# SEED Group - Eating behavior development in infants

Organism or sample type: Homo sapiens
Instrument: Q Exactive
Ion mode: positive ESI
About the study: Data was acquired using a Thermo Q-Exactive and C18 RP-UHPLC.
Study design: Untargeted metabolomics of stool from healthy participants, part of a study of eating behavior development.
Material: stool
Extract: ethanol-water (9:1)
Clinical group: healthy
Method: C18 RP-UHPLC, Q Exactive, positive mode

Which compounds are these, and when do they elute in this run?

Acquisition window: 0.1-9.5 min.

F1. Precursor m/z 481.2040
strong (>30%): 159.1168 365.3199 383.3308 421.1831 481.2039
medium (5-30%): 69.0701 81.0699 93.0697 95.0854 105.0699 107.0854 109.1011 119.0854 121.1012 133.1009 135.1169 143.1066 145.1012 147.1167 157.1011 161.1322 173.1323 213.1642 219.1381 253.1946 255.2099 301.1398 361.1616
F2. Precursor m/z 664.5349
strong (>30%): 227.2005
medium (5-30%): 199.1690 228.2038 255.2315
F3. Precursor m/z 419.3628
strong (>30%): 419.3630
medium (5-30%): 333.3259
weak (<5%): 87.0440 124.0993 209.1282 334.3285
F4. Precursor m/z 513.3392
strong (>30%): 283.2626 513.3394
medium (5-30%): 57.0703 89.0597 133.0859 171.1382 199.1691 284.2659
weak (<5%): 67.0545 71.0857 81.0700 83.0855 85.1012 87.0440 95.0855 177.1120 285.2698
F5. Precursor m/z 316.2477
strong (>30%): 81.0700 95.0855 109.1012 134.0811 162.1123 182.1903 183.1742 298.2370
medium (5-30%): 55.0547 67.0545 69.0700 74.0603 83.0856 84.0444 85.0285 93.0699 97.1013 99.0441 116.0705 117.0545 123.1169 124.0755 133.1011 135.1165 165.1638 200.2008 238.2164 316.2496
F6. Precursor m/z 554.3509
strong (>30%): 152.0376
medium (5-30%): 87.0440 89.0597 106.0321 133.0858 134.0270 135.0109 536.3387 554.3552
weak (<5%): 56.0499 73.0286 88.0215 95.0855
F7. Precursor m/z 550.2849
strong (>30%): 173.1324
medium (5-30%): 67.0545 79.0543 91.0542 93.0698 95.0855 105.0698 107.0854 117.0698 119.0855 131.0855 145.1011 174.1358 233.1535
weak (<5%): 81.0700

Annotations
F1 (481.2040): Ion C22H34NaO10+, likely [M+Na]+ of C22H34O10; structure open. Eluted at 4.78 min.
F2 (664.5349): Ion C36H74NO9+, likely [M+NH4]+ of C36H70O9; structure open. (p = 0.92). Eluted at 9.40 min.
Structure candidates for C36H70O9 [M+NH4]+, most likely first: CCCCCCCCCCCC(=O)OCCOCCOCCOCCOCCOCCOC(=O)CCCCCCCCCCC, p=0.30; none of these, p=0.70
F3 (419.3628): Ion formula C26H47N2O2+; adduct and structure open. (p = 0.99). Eluted at 7.56 min.
F4 (513.3392): Ion formula C26H50NaO8+; adduct and structure open. Another ion of the same compound would help confirm this. (p = 0.93). Eluted at 7.67 min.
F5 (316.2477): Ion formula probably C17H34NO4+. Eluted at 4.68 min.
F6 (554.3509): Ion C30H52NO6S+, likely [M+H]+ of C30H51NO6S; structure open. (p = 0.82). Eluted at 4.75 min.
F7 (550.2849): Ion C25H44NO12+, likely [M+NH4]+ of C25H40O12; structure open. Eluted at 5.31 min.
